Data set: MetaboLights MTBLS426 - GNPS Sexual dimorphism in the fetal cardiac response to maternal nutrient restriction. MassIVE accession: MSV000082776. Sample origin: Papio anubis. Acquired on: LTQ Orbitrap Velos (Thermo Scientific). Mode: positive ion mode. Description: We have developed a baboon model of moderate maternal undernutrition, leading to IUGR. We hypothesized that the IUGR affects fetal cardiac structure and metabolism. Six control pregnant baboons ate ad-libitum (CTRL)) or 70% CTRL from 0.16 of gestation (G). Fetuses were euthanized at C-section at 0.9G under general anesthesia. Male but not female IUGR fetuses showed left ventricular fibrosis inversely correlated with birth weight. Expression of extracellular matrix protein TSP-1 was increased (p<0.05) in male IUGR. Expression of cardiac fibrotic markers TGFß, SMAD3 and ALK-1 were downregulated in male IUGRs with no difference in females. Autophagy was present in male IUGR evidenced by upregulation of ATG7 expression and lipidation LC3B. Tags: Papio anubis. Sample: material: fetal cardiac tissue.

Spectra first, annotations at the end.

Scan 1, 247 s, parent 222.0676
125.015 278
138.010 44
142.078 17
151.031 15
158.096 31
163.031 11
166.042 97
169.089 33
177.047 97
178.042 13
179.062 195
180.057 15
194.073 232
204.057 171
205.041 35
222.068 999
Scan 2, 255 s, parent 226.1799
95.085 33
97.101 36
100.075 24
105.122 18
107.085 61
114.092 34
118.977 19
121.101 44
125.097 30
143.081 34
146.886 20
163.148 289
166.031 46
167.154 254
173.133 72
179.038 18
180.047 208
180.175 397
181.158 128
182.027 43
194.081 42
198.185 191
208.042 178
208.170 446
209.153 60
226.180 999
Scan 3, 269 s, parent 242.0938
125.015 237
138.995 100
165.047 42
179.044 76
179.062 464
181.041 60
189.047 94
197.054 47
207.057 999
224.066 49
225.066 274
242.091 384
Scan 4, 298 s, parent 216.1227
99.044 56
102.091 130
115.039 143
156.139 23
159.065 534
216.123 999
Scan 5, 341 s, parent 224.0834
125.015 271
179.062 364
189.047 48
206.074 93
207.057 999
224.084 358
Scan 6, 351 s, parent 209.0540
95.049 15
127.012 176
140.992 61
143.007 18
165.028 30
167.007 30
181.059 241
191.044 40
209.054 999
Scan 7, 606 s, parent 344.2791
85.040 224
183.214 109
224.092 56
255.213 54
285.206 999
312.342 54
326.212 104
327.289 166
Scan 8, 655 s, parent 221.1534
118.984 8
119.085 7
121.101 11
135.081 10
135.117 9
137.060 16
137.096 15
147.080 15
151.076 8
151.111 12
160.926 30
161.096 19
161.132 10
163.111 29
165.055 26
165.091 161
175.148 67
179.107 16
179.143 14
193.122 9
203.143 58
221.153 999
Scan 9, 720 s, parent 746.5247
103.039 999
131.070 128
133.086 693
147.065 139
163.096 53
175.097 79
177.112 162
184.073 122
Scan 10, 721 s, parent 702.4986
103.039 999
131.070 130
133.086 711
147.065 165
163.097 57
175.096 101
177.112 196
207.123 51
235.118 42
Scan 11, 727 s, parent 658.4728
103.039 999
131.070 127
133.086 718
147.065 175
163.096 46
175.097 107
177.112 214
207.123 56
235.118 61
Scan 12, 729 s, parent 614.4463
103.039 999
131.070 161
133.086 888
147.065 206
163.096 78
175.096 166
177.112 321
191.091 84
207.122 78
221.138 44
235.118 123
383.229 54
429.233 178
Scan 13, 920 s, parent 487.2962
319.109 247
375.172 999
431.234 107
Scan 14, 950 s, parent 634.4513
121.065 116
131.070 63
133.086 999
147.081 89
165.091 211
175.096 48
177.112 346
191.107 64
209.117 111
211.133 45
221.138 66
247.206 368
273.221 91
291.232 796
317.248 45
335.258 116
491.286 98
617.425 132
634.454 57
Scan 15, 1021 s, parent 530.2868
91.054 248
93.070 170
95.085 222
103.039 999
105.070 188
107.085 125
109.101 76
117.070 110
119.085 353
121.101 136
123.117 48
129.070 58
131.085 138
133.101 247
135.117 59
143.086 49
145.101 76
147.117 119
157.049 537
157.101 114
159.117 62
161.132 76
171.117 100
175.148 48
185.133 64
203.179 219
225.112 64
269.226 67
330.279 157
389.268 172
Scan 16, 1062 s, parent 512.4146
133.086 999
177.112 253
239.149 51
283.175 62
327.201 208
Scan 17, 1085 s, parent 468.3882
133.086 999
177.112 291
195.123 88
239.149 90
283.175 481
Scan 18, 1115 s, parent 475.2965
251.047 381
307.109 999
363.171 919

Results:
1 (222.0676): The ion is C12H13ClNO+. Confidence 0.98.
Fragment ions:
  222.068: C12H13ClNO+ precursor
  205.041: C12H10ClO+ (loss of NH3)
  204.057: C12H11ClN+ (loss of H2O)
  194.073: C11H13ClN+ (loss of CO)
  180.057: C10H11ClN+ (loss of C2H2O)
  179.062: C11H12Cl+ (loss of HNCO)
  178.042: C10H9ClN+ (loss of C2H4O)
  177.047: C11H10Cl+ (loss of CH3NO)
  169.089: C12H11N+•
  166.042: C9H9ClN+ (loss of C3H4O)
  163.031: C10H8Cl+ (loss of C2H5NO)
  158.096: C11H12N+ (loss of CHClO)
  151.031: C9H8Cl+ (loss of C3H5NO)
  138.010: C7H5ClN+ (loss of C5H8O)
  125.015: C7H6Cl+ (loss of C5H7NO)
2 (226.1799): The ion is C13H24NO2+.
Fragment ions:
  226.180: C13H24NO2+ precursor
  209.153: C13H21O2+ (loss of NH3)
  208.170: C13H22NO+ (loss of H2O)
  198.185: C12H24NO+ (loss of CO)
  181.158: C12H21O+ (loss of CH3NO)
  180.175: C12H22N+ (loss of CH2O2)
  173.133: C13H17+ (loss of 2 H2O + NH3)
  163.148: C12H19+ (loss of CH5NO2)
  125.097: C8H13O+ (loss of C5H11NO)
  121.101: C9H13+ (loss of C4H11NO2)
  114.092: C6H12NO+ (loss of C7H12O)
  107.085: C8H11+ (loss of C5H13NO2)
  100.075: C5H10NO+ (loss of C8H14O)
  97.101: C7H13+ (loss of C6H11NO2)
  95.085: C7H11+ (loss of C6H13NO2)
3 (242.0938): C12H17ClNO2+; most likely C12H13ClO2 as [M+NH4]+. No structure assigned.
Possible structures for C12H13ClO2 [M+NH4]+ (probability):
  2-(2-chlorophenyl)-2-hydroxycyclohexan-1-one, O=C1CCCCC1(O)c1ccccc1Cl 0.18
  something else 0.82
Fragment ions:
  207.057: C12H12ClO+ (loss of H2O + NH3)
  189.047: C12H10Cl+ (loss of 2 H2O + NH3)
  181.041: C10H10ClO+ (loss of C2H7NO)
  179.062: C11H12Cl+ (loss of CH5NO2)
  165.047: C10H10Cl+ (loss of C2H7NO2)
  138.995: C7H4ClO+ (loss of C5H13NO)
  125.015: C7H6Cl+ (loss of C5H11NO2)
4 (216.1227): The ion is C10H18NO4+. Confidence 0.99.
Fragment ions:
  216.123: C10H18NO4+ precursor
  159.065: C7H11O4+ (loss of C3H7N)
  115.039: C5H7O3+ (loss of C5H11NO)
  102.091: C5H12NO+ (loss of C5H6O3)
  99.044: C5H7O2+ (loss of C5H11NO2)
5 (224.0834): The ion is C12H15ClNO+. Likely class: Benzene and substituted derivatives. Confidence 1.00.
Fragment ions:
  224.084: C12H15ClNO+ precursor
  207.057: C12H12ClO+ (loss of NH3)
  206.074: C12H13ClN+ (loss of H2O)
  189.047: C12H10Cl+ (loss of H2O + NH3)
  179.062: C11H12Cl+ (loss of CH3NO)
  125.015: C7H6Cl+ (loss of C5H9NO)
6 (209.0540): Level 4: C9H12ClF2O+.
Fragment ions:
  209.054: C9H12ClF2O+ precursor
  191.044: C9H10ClF2+ (loss of H2O)
  181.059: C8H12ClF2+ (loss of CO)
  167.007: C6H6ClF2O+ (loss of C3H6)
  165.028: C7H8ClF2+ (loss of C2H4O)
  143.007: C4H6ClF2O+ (loss of C5H6)
  140.992: C4H4ClF2O+ (loss of C5H8)
  127.012: C4H6ClF2+ (loss of C5H6O)
  95.049: C6H7O+ (loss of C3H5ClF2)
7 (344.2791): The ion is C19H38NO4+.
Fragment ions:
  285.206: C16H29O4+ (loss of C3H9N)
8 (221.1534): The ion is C14H21O2+.
Fragment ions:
  221.153: C14H21O2+ precursor
  203.143: C14H19O+ (loss of H2O)
  193.122: C12H17O2+ (loss of C2H4)
  179.143: C12H19O+ (loss of C2H2O)
  179.107: C11H15O2+ (loss of C3H6)
  175.148: C13H19+ (loss of CH2O2)
  165.091: C10H13O2+ (loss of C4H8)
  163.111: C11H15O+ (loss of C3H6O)
  161.132: C12H17+ (loss of C2H4O2)
  161.096: C11H13O+ (loss of C3H8O)
  151.111: C10H15O+ (loss of C4H6O)
  151.076: C9H11O2+ (loss of C5H10)
  147.080: C10H11O+ (loss of C4H10O)
  137.096: C9H13O+ (loss of C5H8O)
  137.060: C8H9O2+ (loss of C6H12)
  135.117: C10H15+ (loss of C4H6O2)
  135.081: C9H11O+ (loss of C5H10O)
  121.101: C9H13+ (loss of C5H8O2)
  119.085: C9H11+ (loss of C5H10O2)
9 (746.5247): C36H76NO14+; most likely C36H72O14 as [M+NH4]+. No structure assigned. Likely class: Carboxylic acids and derivatives.
Possible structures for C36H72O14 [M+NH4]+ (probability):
  CCCCCCCCCCCCOCCOCCOCCOCCOCCOCCOCCOCCOCCOCCOCCOCC(=O)O 0.16
  CCCCCCCCOCCOCCOCCOCCOCCOCCOCCOCCOCCOCCOCCOCC(=O)OC(C)(C)C 0.16
  something else 0.68
Fragment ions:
  184.073: C9H12O4+•
  177.112: C8H17O4+
  175.097: C8H15O4+
  163.096: C7H15O4+
  147.065: C6H11O4+
  133.086: C6H13O3+
  131.070: C6H11O3+
  103.039: C4H7O3+
10 (702.4986): C34H72NO13+; most likely C34H68O13 as [M+NH4]+. No structure assigned. Likely class: Carboxylic acids and derivatives.
Possible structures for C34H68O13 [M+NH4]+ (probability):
  CCCCCCCCOCCOCCOCCOCCOCCOCCOCCOCCOCCOCCOCC(=O)OC(C)(C)C 0.19
  CCCCCCCCCCCCOCCOCCOCCOCCOCCOCCOCCOCCOCCOCCOCC(=O)O 0.10
  CCCCCCCCCCCCOC(=O)COCCOCCOCCOCCOCCOCCOCCOCCOCCOCCO (in silico) 0.03
  something else 0.68
Fragment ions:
  235.118: C10H19O6+
  207.123: C9H19O5+
  177.112: C8H17O4+
  175.096: C8H15O4+
  163.097: C7H15O4+
  147.065: C6H11O4+
  133.086: C6H13O3+
  131.070: C6H11O3+
  103.039: C4H7O3+
11 (658.4728): C32H68NO12+; most likely C32H64O12 as [M+NH4]+. No structure assigned. Likely class: Carboxylic acids and derivatives.
Possible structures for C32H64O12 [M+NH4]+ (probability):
  CCCCCCCCCCCCOCCOCCOCCOCCOCCOCCOCCOCCOCCOCC(=O)O 0.16
  CCCCCCCCOCCOCCOCCOCCOCCOCCOCCOCCOCCOCC(=O)OC(C)(C)C 0.13
  CCCCCCCCCCCCOC(=O)COCCOCCOCCOCCOCCOCCOCCOCCOCCO (in silico) 0.04
  something else 0.67
Fragment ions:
  235.118: C10H19O6+
  207.123: C9H19O5+
  177.112: C8H17O4+
  175.097: C8H15O4+
  163.096: C7H15O4+
  147.065: C6H11O4+
  133.086: C6H13O3+
  131.070: C6H11O3+
  103.039: C4H7O3+
12 (614.4463): C30H64NO11+; most likely C30H60O11 as [M+NH4]+. No structure assigned. Likely class: Carboxylic acids and derivatives. Confidence 0.99.
Possible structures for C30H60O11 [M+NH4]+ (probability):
  CCCCCCCCCCCCOCCOCCOCCOCCOCCOCCOCCOCCOCC(=O)O 0.23
  CCCCCCCCOCCOCCOCCOCCOCCOCCOCCOCCOCC(=O)OC(C)(C)C 0.19
  something else 0.58
Fragment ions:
  429.233: C18H37O11+ (loss of C12H27N)
  383.229: C17H35O9+
  235.118: C10H19O6+
  221.138: C10H21O5+
  207.122: C9H19O5+
  191.091: C8H15O5+
  177.112: C8H17O4+
  175.096: C8H15O4+
  163.096: C7H15O4+
  147.065: C6H11O4+
  133.086: C6H13O3+
  131.070: C6H11O3+
  103.039: C4H7O3+
13 (487.2962): C29H44O4P+; most likely C29H43O4P as [M+H]+. No structure assigned. Likely class: Organic phosphoric acids and derivatives. Confidence 0.94.
Possible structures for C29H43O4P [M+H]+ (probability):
  CC(C)(C)c1cc2c(c(C(C)(C)C)c1)OP(=O)(O)Oc1c(cc(C(C)(C)C)cc1C(C)(C)C)C2 0.33
  CC(C)(C)c1ccc2c(C(C)(C)C)c1Cc1c(C(C)(C)C)ccc(c1C(C)(C)C)OP(=O)(O)O2 0.04
  COP1(=O)Oc2c(cc(C(C)(C)C)cc2C(C)(C)C)-c2cc(C(C)(C)C)cc(C(C)(C)C)c2O1 0.04
  CC(C)(C)c1cc2c(c(C(C)(C)C)c1)Cc1c(cc(C(C)(C)C)cc1C(C)(C)C)OP(=O)(O)O2 0.04
  something else 0.55
Fragment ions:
  431.234: C25H36O4P+ (loss of C4H8)
  375.172: C21H28O4P+ (loss of C8H16)
  319.109: C17H20O4P+ (loss of C12H24)
14 (634.4513): [M+NH4]+ of C33H60O10: Nonoxynol-9, CCCCCCCCCc1ccc(OCCOCCOCCOCCOCCOCCOCCOCCOCCO)cc1, or an isomer much like it. Likely class: Phenol ethers. Confidence 0.97.
Possible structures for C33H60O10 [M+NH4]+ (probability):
  Nonoxynol-9, CCCCCCCCCc1ccc(OCCOCCOCCOCCOCCOCCOCCOCCOCCO)cc1 0.47
  CCC(C)CCC(CC)c1ccc(OCCOCCOCCOCCOCCOCCOCCOCCOCCO)cc1 0.07
  CCC(C)CC(C)(CC)c1ccc(OCCOCCOCCOCCOCCOCCOCCOCCOCCO)cc1 0.06
  CCCCCCC(C)(C)c1ccc(OCCOCCOCCOCCOCCOCCOCCOCCOCCO)cc1 0.05
  something else 0.35
Fragment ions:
  634.454: C33H64NO10+ precursor
  617.425: C33H61O10+ (loss of NH3)
  491.286: C24H43O10+ (loss of C9H21N)
  335.258: C21H35O3+
  317.248: C21H33O2+
  291.232: C19H31O2+
  273.221: C19H29O+
  247.206: C17H27O+
  221.138: C10H21O5+
  211.133: C12H19O3+
  209.117: C12H17O3+
  191.107: C12H15O2+
  177.112: C8H17O4+
  175.096: C8H15O4+
  165.091: C10H13O2+
  147.081: C10H11O+
  133.086: C6H13O3+
  131.070: C6H11O3+
  121.065: C8H9O+
15 (530.2868): C26H45NO8P+; most likely C26H44NO8P as [M+H]+. No structure assigned. Likely class: Glycerophospholipids. Confidence 0.98.
Possible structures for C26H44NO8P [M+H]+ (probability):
  CCCCCC=CCC=CCC=CCC=CCCCC(=O)OCC(COP(=O)(O)OCCN)OC=O (in silico) 0.07
  CCCCCC=CCC=CCC=CCC=CCCCC(=O)OC(COC=O)COP(=O)(O)OCCN (in silico) 0.06
  something else 0.87
Fragment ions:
  389.268: C24H37O4+ (loss of C2H8NO4P)
  330.279: C22H36NO+
  269.226: C20H29+
  225.112: C12H17O4+
  203.179: C15H23+
  185.133: C14H17+
  175.148: C13H19+
  171.117: C13H15+
  161.132: C12H17+
  159.117: C12H15+
  157.101: C12H13+
  157.049: C7H9O4+
  147.117: C11H15+
  145.101: C11H13+
  143.086: C11H11+
  135.117: C10H15+
  133.101: C10H13+
  131.085: C10H11+
  129.070: C10H9+
  123.117: C9H15+
  121.101: C9H13+
  119.085: C9H11+
  117.070: C9H9+
  109.101: C8H13+
  107.085: C8H11+
  105.070: C8H9+
  103.039: C4H7O3+
  95.085: C7H11+
  93.070: C7H9+
  91.054: C7H7+
16 (512.4146): C26H58NO8+; most likely C26H54O8 as [M+NH4]+. No structure assigned. Likely class: Organooxygen compounds.
Possible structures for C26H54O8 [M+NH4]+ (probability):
  Dodecylheptaglycol, CCCCCCCCCCCCOCCOCCOCCOCCOCCOCCOCCO 0.38
  CCCCCCCCCCC(C)OCCOCCOCCOCCOCCOCCOCCO (in silico) 0.04
  CCCCCCCC(CCCC)OCCOCCOCCOCCOCCOCCOCCO 0.04
  something else 0.54
Fragment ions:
  327.201: C14H31O8+ (loss of C12H27N)
  283.175: C12H27O7+
  239.149: C10H23O6+
  177.112: C8H17O4+
  133.086: C6H13O3+
17 (468.3882): C24H54NO7+; most likely C24H50O7 as [M+NH4]+. No structure assigned. Likely class: Organooxygen compounds.
Possible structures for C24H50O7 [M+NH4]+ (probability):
  Hexaethylene glycol monododecyl ether, CCCCCCCCCCCCOCCOCCOCCOCCOCCOCCO 0.30
  CCCCCCCCCCC(C)OCCOCCOCCOCCOCCOCCO (in silico) 0.07
  CC(C)CC(C)CC(CC(C)C)OCCOCCOCCOCCOCCOCCO 0.07
  something else 0.56
Fragment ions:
  283.175: C12H27O7+ (loss of C12H27N)
  239.149: C10H23O6+
  195.123: C8H19O5+
18 (475.2965): C28H44O4P+; most likely C28H43O4P as [M+H]+. No structure assigned. Likely class: Organic phosphoric acids and derivatives. Confidence 0.99.
Possible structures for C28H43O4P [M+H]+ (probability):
  bis(2,4-ditert-butylphenyl) hydrogen phosphate, CC(C)(C)c1ccc(OP(=O)(O)Oc2ccc(C(C)(C)C)cc2C(C)(C)C)c(C(C)(C)C)c1 0.36
  something else 0.64
Fragment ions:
  363.171: C20H28O4P+ (loss of C8H16)
  307.109: C16H20O4P+ (loss of C12H24)
  251.047: C12H12O4P+
